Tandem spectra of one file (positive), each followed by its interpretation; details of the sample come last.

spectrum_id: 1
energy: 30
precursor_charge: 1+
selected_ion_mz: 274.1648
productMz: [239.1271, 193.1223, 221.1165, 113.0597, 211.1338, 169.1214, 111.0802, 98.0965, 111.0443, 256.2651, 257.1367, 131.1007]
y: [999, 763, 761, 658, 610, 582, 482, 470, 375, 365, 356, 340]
assignment: ["C13H19O4+", "C12H17O2+", "C13H17O3+", "C6H9O2+", null, "C10H17O2+", "C7H11O+", null, "C6H7O2+", null, null, null]
-> Ion formula C13H24NO5+; adduct and structure open. It comes off at 117 s.

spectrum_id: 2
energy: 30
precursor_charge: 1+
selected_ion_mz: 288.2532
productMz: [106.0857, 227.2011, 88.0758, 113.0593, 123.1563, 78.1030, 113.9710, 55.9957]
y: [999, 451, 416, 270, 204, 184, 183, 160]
assignment: ["C4H12NO2+", "C14H27O2+", "C4H10NO+", "C6H9O2+", null, null, null, null]
-> [M+H]+ of C16H33NO3: Lauryl diethanolamide, CCCCCCCCCCCC(=O)N(CCO)CCO, or an isomer much like it. Class: Fatty Acyls. It comes off at 114 s.
Ranked candidates for C16H33NO3 [M+H]+: 0.15 Lauryl diethanolamide, CCCCCCCCCCCC(=O)N(CCO)CCO; 0.85 other

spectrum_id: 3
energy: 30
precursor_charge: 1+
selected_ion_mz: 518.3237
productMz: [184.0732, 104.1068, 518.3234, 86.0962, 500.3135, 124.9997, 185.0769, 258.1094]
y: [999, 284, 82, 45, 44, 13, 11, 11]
assignment: ["C5H15NO4P+", "C5H14NO+", "C26H49NO7P+ precursor", "C5H12N+", "C26H47NO6P+", null, null, null]
-> lysophosphatidylcholine; LPC 18:3; C26H48NO7P; [M+H]+. It comes off at 111 s.

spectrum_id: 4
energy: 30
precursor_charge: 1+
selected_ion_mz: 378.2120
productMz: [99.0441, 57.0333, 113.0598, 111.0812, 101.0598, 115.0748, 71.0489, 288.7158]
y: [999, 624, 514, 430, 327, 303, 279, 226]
assignment: ["C5H7O2+", "C3H5O+", "C6H9O2+", "C7H11O+", "C5H9O2+", "C6H11O2+", "C4H7O+", null]
-> C17H32NO8+; most likely C17H28O8 as [M+NH4]+. No structure assigned. It comes off at 106 s.
Ranked candidates for C17H28O8 [M+NH4]+: 0.28 C(OCC(COCC1CO1)(COCC1CO1)COCC1CO1)C1CO1; 0.05 CCC(=O)OCC(COC(=O)CC)(COC(=O)CC)COC(=O)CC; 0.67 other

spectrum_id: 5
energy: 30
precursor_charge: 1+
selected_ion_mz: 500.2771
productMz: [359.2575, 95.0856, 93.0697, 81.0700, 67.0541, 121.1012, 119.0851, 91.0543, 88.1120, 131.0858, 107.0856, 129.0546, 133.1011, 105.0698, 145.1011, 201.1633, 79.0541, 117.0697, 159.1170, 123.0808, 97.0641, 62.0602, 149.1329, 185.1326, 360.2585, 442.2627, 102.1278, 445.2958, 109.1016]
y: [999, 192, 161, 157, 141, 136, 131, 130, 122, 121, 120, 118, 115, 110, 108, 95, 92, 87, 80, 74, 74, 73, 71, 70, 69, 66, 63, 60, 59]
assignment: ["C23H35O3+", "C7H11+", "C7H9+", "C6H9+", "C5H7+", "C9H13+", "C9H11+", "C7H7+", "C5H14N+", "C10H11+", "C8H11+", "C6H9O3+", "C10H13+", "C8H9+", "C11H13+", "C15H21+", "C6H7+", "C9H9+", "C12H15+", "C8H11O+", "C6H9O+", "C2H8NO+", "C11H17+", "C14H17+", null, null, "C6H16N+", null, "C8H13+"]
-> Fragments are those of a lysophosphatidylethanolamine. Mass fits LPE 20:5, C25H42NO7P, as [M+H]+. It comes off at 115 s.

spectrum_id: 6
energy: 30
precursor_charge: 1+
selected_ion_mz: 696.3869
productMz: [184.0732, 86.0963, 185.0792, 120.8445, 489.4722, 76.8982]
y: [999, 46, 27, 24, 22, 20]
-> No annotation. It comes off at 113 s.

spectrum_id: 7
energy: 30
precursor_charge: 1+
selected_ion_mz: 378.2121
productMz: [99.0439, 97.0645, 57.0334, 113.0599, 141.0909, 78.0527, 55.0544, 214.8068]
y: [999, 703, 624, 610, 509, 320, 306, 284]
assignment: ["C5H7O2+", "C6H9O+", "C3H5O+", "C6H9O2+", "C8H13O2+", null, "C4H7+", null]
-> Ion formula C17H32NO8+; adduct and structure open. It comes off at 112 s.

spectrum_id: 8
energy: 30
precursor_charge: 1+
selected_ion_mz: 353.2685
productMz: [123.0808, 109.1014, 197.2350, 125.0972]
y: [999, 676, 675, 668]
assignment: ["C8H11O+", "C8H13+", null, null]
-> Ion formula C21H37O4+; adduct and structure open. It comes off at 107 s.
Ranked candidates for C21H36O4 [M+H]+: 0.12 Montanol, CC(=CC(=O)C(C)CCCC1(C)OCC(=CCO)CCC1O)C(C)C; 0.07 CCC=CC(CC)CC(C)CC1(CC)C=C(CC)C(CC(=O)O)OO1; 0.06 CC(=CC(=O)C(C)CCCC1(C)OCCCC(=CCO)C1O)C(C)C; 0.05 CC12CCC(COCCCCCOCC3CCC4(C)OC4C3)CC1O2; 0.70 other

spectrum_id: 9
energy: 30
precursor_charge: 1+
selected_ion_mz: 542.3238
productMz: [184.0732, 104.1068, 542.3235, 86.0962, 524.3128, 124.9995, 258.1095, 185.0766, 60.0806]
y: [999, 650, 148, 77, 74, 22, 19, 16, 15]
assignment: ["C5H15NO4P+", "C5H14NO+", "C28H49NO7P+ precursor", "C5H12N+", "C28H47NO6P+", null, null, null, null]
-> lysophosphatidylcholine; LPC 20:5; C28H48NO7P; [M+H]+. It comes off at 115 s.

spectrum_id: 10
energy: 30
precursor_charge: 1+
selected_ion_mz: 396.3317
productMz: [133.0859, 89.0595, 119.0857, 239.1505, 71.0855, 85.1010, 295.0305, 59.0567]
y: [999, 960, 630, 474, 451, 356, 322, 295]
assignment: ["C6H13O3+", "C4H9O2+", "C9H11+", null, "C5H11+", "C6H13+", null, null]
-> C20H46NO6+; most likely C20H42O6 as [M+NH4]+. No structure assigned. Class: Organooxygen compounds. It comes off at 116 s.
Ranked candidates for C20H42O6 [M+NH4]+: 0.14 2-[2-[2-[2-(2-decoxyethoxy)ethoxy]ethoxy]ethoxy]ethanol, CCCCCCCCCCOCCOCCOCCOCCOCCO; 0.13 CCCCCCCCC(C)OCCOCCOCCOCCOCCO; 0.04 CCCCCCC(C)CCOCCOCCOCCOCCOCCO; 0.03 CCCCCCCC(CC)OCCOCCOCCOCCOCCO; 0.66 other

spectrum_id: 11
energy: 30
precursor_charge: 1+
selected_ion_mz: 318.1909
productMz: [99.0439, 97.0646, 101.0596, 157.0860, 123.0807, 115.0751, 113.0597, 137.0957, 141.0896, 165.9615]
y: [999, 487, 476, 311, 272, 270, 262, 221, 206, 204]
assignment: ["C5H7O2+", "C6H9O+", "C5H9O2+", "C8H13O3+", "C8H11O+", "C6H11O2+", "C6H9O2+", "C9H13O+", null, null]
-> C15H28NO6+; most likely C15H24O6 as [M+NH4]+. No structure assigned. It comes off at 109 s.

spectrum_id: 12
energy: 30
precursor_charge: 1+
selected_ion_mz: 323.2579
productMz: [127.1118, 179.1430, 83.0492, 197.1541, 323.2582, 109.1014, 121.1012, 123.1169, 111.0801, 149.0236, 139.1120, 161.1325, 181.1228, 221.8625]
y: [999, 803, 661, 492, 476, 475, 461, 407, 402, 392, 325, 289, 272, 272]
assignment: ["C8H15O+", "C12H19O+", "C5H7O+", "C12H21O2+", "C20H35O3+ precursor", "C8H13+", "C9H13+", "C9H15+", "C7H11O+", null, "C9H15O+", "C12H17+", "C11H17O2+", null]
-> Ion formula C20H35O3+; adduct and structure open. It comes off at 117 s.

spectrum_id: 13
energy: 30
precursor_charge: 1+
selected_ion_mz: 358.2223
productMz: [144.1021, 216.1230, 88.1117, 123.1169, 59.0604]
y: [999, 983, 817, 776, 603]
assignment: ["C7H14NO2+", "C10H18NO4+", "C5H14N+", "C9H15+", null]
-> Ion formula C18H32NO6+; adduct and structure open. It comes off at 105 s.

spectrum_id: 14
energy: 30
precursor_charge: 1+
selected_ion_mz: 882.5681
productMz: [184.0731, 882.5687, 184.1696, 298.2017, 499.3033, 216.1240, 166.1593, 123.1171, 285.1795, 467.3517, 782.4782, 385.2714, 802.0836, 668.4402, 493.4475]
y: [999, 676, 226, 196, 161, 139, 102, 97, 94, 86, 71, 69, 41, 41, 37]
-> Unassigned. It comes off at 115 s.

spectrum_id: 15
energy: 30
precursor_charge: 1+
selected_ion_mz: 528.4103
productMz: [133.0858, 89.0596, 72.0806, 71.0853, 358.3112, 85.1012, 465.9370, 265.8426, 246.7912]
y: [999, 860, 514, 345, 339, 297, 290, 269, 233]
assignment: ["C6H13O3+", "C4H9O2+", null, "C5H11+", null, "C6H13+", null, null, null]
-> Ion formula C26H58NO9+; adduct and structure open. Class: Organooxygen compounds. It comes off at 111 s.

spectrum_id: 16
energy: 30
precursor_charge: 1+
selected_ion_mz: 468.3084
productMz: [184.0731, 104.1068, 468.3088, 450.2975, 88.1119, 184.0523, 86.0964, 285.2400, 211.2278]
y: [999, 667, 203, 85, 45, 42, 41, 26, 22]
assignment: ["C5H15NO4P+", "C5H14NO+", "C22H47NO7P+ precursor", "C22H45NO6P+", "C5H14N+", null, "C5H12N+", null, null]
-> Fragments are those of a lysophosphatidylcholine. Mass fits LPC 14:0, C22H46NO7P, as [M+H]+. The spectrum gives chain length, not branching or attachment site. It comes off at 117 s.

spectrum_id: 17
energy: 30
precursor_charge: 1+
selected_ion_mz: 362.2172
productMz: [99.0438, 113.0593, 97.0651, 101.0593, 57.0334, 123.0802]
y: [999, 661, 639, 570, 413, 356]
assignment: ["C5H7O2+", "C6H9O2+", "C6H9O+", "C5H9O2+", "C3H5O+", "C8H11O+"]
-> Ion formula C17H32NO7+; adduct and structure open. It comes off at 111 s.

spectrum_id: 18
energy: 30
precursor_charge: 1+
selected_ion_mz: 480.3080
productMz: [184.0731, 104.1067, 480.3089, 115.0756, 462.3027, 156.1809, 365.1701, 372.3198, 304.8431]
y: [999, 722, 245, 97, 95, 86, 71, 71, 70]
assignment: ["C5H15NO4P+", "C5H14NO+", "C23H47NO7P+ precursor", "C6H11O2+", null, null, null, null, null]
-> LPC 15:1, C23H46NO7P, [M+H]+; lysophosphatidylcholine by its class-specific fragments. It comes off at 117 s.

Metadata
Acquired on: Thermo Orbitrap ID-X Tribrid
Method: positive mode lipidomics, C18
Run type: pooled QC
Run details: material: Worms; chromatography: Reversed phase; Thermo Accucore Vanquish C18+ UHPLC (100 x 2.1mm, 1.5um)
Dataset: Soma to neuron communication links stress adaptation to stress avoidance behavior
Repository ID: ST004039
